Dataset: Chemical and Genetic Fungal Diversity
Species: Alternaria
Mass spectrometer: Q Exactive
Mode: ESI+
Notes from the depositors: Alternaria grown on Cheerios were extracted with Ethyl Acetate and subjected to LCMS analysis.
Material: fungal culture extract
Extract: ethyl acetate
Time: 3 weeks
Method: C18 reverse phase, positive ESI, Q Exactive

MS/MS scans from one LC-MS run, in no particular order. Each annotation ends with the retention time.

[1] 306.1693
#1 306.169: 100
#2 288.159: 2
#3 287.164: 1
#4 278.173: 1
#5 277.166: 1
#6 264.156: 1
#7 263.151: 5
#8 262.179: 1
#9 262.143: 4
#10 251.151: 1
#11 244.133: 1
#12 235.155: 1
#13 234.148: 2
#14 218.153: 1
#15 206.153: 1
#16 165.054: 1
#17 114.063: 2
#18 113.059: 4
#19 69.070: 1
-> The ion is C17H24NO4+. Retention 2.3 min.
Peaks:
- 69.070 = C5H9+
- 113.059 = C6H9O2+ (C11H15NO2 lost)
- 165.054 = C9H9O3+ (C8H15NO lost)
- 206.153 = C13H20NO+ (C4H4O3 lost)
- 218.153 = C14H20NO+ (C3H4O3 lost)
- 234.148 = C14H20NO2+ (C3H4O2 lost)
- 235.155 = C14H21NO2+•
- 244.133 = C15H18NO2+ (C2H6O2 lost)
- 251.151 = C14H21NO3+•
- 262.143 = C15H20NO3+ (C2H4O lost)
- 262.179 = C16H24NO2+ (CO2 lost)
- 263.151 = C15H21NO3+•
- 277.166 = C16H23NO3+•
- 278.173 = C16H24NO3+ (CO lost)
- 288.159 = C17H22NO3+ (H2O lost)
- 306.169 = precursor

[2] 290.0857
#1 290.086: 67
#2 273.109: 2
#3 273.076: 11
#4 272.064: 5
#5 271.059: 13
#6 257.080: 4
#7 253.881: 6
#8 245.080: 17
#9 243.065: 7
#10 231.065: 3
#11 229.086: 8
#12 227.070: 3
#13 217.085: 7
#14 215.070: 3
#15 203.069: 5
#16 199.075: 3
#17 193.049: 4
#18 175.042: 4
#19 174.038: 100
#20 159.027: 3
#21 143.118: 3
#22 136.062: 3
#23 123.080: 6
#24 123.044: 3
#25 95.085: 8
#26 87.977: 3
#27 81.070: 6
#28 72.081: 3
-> Likely formula C10H13N5O4 ([M+Na]+, ion C10H13N5NaO4+). Retention 0.4 min.
Peaks:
- 81.070 = C6H9+
- 95.085 = C7H11+ (C3H2N5NaO4 lost)
- 174.038 = C5H5N5NaO+ (C5H8O3 lost)
- 290.086 = precursor

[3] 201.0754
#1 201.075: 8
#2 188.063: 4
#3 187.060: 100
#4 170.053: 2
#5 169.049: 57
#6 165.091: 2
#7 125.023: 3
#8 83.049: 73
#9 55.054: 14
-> Likely formula C9H12O5 ([M+H]+, ion C9H13O5+). Retention 3.2 min.
Peaks:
- 55.054 = C4H7+ (C5H6O5 lost)
- 83.049 = C5H7O+ (C4H6O4 lost)
- 169.049 = C8H9O4+ (CH4O lost)
- 187.060 = C8H11O5+ (CH2 lost)
- 201.075 = precursor

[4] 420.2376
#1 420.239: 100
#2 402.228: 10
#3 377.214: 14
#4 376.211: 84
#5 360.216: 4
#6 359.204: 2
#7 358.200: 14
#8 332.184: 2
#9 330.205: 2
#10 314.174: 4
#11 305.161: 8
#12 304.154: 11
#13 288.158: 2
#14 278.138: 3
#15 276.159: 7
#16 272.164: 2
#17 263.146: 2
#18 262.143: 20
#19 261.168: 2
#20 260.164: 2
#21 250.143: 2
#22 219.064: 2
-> Formula C23H33NO6 ([M+H]+), rings plus double bonds: 8. No structure assigned. Retention 3.4 min.
Peaks:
- 262.143 = C15H20NO3+ (C8H14O3 lost)
- 276.159 = C16H22NO3+ (C7H12O3 lost)
- 304.154 = C17H22NO4+ (C6H12O2 lost)
- 314.174 = C19H24NO3+ (C4H10O3 lost)
- 358.200 = C21H28NO4+ (C2H6O2 lost)
- 360.216 = C21H30NO4+ (C2H4O2 lost)
- 376.211 = C21H30NO5+ (C2H4O lost)
- 402.228 = C23H32NO5+ (H2O lost)
- 420.239 = precursor

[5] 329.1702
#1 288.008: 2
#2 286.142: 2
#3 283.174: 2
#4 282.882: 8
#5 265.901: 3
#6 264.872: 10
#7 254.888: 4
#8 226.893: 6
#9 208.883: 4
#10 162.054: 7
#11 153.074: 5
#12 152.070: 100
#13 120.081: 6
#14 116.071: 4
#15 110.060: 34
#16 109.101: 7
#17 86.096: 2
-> The ion is C15H25N2O6+. Retention 1.8 min.
Peaks:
- 109.101 = C8H13+
- 110.060 = C6H8NO+
- 120.081 = C8H10N+
- 152.070 = C8H10NO2+ (C7H15NO4 lost)
- 162.054 = C9H8NO2+ (C6H17NO4 lost)

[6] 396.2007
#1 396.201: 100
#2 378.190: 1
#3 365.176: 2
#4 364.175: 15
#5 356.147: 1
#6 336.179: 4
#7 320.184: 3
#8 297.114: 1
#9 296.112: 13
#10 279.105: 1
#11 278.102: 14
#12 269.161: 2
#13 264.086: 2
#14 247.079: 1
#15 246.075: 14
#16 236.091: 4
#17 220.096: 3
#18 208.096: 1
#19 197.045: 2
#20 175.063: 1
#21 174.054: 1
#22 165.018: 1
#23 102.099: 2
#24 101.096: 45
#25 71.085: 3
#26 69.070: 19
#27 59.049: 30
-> Best ion formula, uncertain: C20H30NO7+. Retention 3.1 min.
Peaks:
- 59.049 = C3H7O+
- 69.070 = C5H9+
- 71.085 = C5H11+
- 101.096 = C6H13O+
- 220.096 = C12H14NO3+ (C8H16O4 lost)
- 236.091 = C12H14NO4+ (C8H16O3 lost)
- 264.086 = C13H14NO5+ (C7H16O2 lost)
- 278.102 = C14H16NO5+ (C6H14O2 lost)
- 296.112 = C14H18NO6+ (C6H12O lost)
- 320.184 = C18H26NO4+ (C2H4O3 lost)
- 336.179 = C18H26NO5+ (C2H4O2 lost)
- 364.175 = C19H26NO6+ (CH4O lost)
- 396.201 = precursor

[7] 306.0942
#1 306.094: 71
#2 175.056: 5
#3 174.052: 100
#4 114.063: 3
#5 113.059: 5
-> The ion is C13H17NNaO6+. Another ion of the same compound would help confirm this. Retention 1.5 min.
Peaks:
- 113.059 = C6H9O2+ (C7H8NNaO4 lost)
- 174.052 = C8H9NNaO2+ (C5H8O4 lost)
- 306.094 = precursor

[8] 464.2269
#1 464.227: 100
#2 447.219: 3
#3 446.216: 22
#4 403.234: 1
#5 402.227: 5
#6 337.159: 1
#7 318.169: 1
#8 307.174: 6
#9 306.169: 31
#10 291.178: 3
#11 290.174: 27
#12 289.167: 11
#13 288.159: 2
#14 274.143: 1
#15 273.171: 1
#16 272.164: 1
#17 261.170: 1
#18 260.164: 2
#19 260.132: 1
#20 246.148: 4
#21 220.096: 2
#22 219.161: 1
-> Likely formula C24H33NO8 ([M+H]+, ion C24H34NO8+). Retention 3.2 min.
Peaks:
- 220.096 = C12H14NO3+
- 246.148 = C15H20NO2+
- 260.164 = C16H22NO2+
- 288.159 = C17H22NO3+ (C7H12O5 lost)
- 289.167 = C17H23NO3+•
- 290.174 = C17H24NO3+ (C7H10O5 lost)
- 306.169 = C17H24NO4+ (C7H10O4 lost)
- 402.227 = C23H32NO5+ (CH2O3 lost)
- 446.216 = C24H32NO7+ (H2O lost)
- 464.227 = precursor

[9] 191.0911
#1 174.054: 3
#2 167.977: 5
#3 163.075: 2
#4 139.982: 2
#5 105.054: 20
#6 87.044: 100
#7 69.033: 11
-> Likely formula C8H14O5 ([M+H]+, ion C8H15O5+). Retention 3.3 min.
Possible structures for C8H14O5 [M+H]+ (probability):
- CC(O)CC(=O)OC(C)CC(=O)O, p=0.26
- something else, p=0.74
Peaks:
- 69.033 = C4H5O+ (C4H10O4 lost)
- 87.044 = C4H7O2+ (C4H8O3 lost)
- 105.054 = C4H9O3+ (C4H6O2 lost)

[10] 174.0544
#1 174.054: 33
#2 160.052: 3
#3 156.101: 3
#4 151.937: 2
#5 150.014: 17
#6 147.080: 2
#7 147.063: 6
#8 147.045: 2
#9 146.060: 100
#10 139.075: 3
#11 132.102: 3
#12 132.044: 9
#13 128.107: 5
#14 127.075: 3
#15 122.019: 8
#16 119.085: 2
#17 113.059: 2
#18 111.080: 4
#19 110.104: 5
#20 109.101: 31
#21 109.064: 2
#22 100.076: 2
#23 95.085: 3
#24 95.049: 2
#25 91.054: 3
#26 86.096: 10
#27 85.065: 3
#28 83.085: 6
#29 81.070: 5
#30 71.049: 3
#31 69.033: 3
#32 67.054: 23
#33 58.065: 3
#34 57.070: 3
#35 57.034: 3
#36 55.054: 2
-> Likely formula C10H7NO2 ([M+H]+, ion C10H8NO2+). Retention 1.5 min.
Peaks:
- 132.044 = C8H6NO+ (C2H2O lost)
- 146.060 = C9H8NO+ (CO lost)
- 174.054 = precursor

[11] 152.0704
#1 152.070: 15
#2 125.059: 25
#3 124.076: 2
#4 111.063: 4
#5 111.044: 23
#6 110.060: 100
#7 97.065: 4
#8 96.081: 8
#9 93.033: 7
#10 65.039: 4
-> Level 3: C8H9NO2 | [M+H]+ | Acetaminophen or isomer | CC(=O)Nc1ccc(O)cc1 Alternative with the same formula: 3-Acetamidophenol (CC(=O)Nc1cccc(O)c1). Retention 2.5 min.
Peaks:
- 65.039 = C5H5+ (C3H5NO2 lost)
- 93.033 = C6H5O+ (C2H5NO lost)
- 110.060 = C6H8NO+ (C2H2O lost)
- 111.044 = C6H7O2+ (C2H3N lost)
- 152.070 = precursor

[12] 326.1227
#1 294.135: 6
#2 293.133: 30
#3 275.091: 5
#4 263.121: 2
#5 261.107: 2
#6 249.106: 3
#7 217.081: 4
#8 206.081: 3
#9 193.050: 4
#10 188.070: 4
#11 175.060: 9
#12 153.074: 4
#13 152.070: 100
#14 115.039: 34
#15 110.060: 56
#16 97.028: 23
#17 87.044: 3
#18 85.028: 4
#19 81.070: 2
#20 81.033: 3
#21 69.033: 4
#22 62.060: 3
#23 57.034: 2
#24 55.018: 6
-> Likely formula C15H19NO7 ([M+H]+, ion C15H20NO7+). Retention 3.3 min.
Peaks:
- 55.018 = C3H3O+
- 69.033 = C4H5O+
- 97.028 = C5H5O2+
- 110.060 = C6H8NO+
- 115.039 = C5H7O3+
- 152.070 = C8H10NO2+ (C7H10O5 lost)
- 175.060 = C7H11O5+ (C8H9NO2 lost)

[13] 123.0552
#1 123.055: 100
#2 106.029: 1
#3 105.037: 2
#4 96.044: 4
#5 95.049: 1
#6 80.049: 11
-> C6H6N2O, seen as [M+H]+; assigned to Nicotinamide, NC(=O)c1cccnc1. Likely class: Pyridines and derivatives. Retention 0.3 min.
Possible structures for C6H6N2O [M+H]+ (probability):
- Nicotinamide, NC(=O)c1cccnc1, p=0.91
- something else, p=0.09
Peaks:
- 80.049 = C5H6N+ (HNCO lost)
- 96.044 = C5H6NO+ (HCN lost)
- 106.029 = C6H4NO+ (NH3 lost)
- 123.055 = precursor

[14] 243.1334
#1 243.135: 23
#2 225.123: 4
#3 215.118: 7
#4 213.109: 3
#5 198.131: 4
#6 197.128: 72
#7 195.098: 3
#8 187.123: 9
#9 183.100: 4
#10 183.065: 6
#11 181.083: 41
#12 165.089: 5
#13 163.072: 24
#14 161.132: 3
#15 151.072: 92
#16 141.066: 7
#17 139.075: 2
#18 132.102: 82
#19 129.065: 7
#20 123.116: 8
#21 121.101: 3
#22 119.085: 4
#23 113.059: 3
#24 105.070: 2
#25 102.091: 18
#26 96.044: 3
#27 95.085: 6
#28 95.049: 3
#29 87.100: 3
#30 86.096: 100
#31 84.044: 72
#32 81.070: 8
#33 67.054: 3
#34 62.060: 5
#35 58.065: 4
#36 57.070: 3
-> The ion is C11H19N2O4+. Likely class: Carboxylic acids and derivatives. Retention 2.4 min.
Possible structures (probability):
- Pyroglutamylleucine, CC(C)CC(NC(=O)C1CCC(=O)N1)C(=O)O as [M+H]+, p=0.22
- CC(C)CC1NC(=O)C(CCC(=O)O)NC1=O as [M+H]+, p=0.11
- Glu-Leu, CC(C)CC(NC(=O)C(N)CCC(=O)O)C(=O)O as [M+H-H2O]+, p=0.06
- PyroglutamylIsoleucine, CCC(C)C(NC(=O)C1CCC(=O)N1)C(=O)O as [M+H]+, p=0.04
- something else, p=0.57
Peaks:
- 62.060 = C2H8NO+ (C9H11NO3 lost)
- 81.070 = C6H9+ (C5H10N2O4 lost)
- 84.044 = C4H6NO+ (C7H13NO3 lost)
- 86.096 = C5H12N+ (C6H7NO4 lost)
- 95.085 = C7H11+ (C4H8N2O4 lost)
- 102.091 = C5H12NO+ (C6H7NO3 lost)
- 123.116 = C9H15+ (C2H4N2O4 lost)
- 129.065 = C5H9N2O2+ (C6H10O2 lost)
- 132.102 = C6H14NO2+ (C5H5NO2 lost)
- 141.066 = C6H9N2O2+ (C5H10O2 lost)
- 183.065 = C9H11O4+ (C2H8N2 lost)
- 197.128 = C10H17N2O2+ (CH2O2 lost)
- 243.135 = precursor
